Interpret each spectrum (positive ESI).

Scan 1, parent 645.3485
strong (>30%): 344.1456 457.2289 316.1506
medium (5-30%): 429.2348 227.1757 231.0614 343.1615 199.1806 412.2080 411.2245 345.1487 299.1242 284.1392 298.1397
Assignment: No annotation. It comes off at 3.2 min.

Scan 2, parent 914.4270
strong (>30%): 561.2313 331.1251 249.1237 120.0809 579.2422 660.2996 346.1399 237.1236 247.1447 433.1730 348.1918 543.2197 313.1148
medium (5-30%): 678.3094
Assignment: Unknown. It comes off at 3.5 min.

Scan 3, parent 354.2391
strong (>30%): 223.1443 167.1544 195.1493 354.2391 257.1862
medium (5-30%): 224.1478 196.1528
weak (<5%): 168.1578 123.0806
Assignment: Likely formula C18H31N3O4 ([M+H]+, ion C18H32N3O4+). Likely class: Carboxylic acids and derivatives. Estimated probability 0.92. It comes off at 3.7 min.
Peak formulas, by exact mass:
  167.1544 C10H19N2+
  195.1493 C11H19N2O+
  223.1443 C12H19N2O2+
  257.1862 C13H25N2O3+ (C5H7NO lost)
  354.2391 C18H32N3O4+ (precursor)

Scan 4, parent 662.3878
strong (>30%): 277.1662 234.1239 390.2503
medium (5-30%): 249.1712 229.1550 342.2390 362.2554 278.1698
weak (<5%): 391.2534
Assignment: No confident match or formula. It comes off at 3.9 min.

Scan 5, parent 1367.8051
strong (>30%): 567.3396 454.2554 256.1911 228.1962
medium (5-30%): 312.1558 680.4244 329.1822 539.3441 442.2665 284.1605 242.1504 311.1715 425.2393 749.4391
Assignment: No annotation. It comes off at 7.5 min.

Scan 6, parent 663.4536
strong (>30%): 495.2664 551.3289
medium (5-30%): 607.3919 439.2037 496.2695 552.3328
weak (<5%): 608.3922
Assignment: [M+H]+, C42H63O4P, c1(C(C)(C)C)cc(C(C)(C)C)ccc1OP(=O)(Oc1ccc(C(C)(C)C)cc1C(C)(C)C)Oc1ccc(C(C)(C)C)cc1C(C)(C)C, Tris(2,4-di-tert-butylphenyl)phosphate [level 2]. Compound class: Organic acids and derivatives / Organic phosphoric acids and derivatives. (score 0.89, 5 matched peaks). It comes off at 8.7 min.
Peak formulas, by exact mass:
  439.2037 C26H32O4P+
  495.2664 C30H40O4P+
  551.3289 C34H48O4P+
  607.3919 C38H56O4P+ (C4H8 lost)

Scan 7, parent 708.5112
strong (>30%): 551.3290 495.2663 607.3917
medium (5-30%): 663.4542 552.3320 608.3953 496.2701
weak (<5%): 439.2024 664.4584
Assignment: No confident match or formula. It comes off at 8.8 min.

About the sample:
Species: Rhodococcus sp. OK270
Mass spectrometer: Q Exactive
Extract: methanol-water (1:1)
Method: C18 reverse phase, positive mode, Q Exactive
Strain: Rhodococcus sp. OK270
Material: culture supernatant
Medium: R2A
Dataset: Populus trees 153 microbial isolates
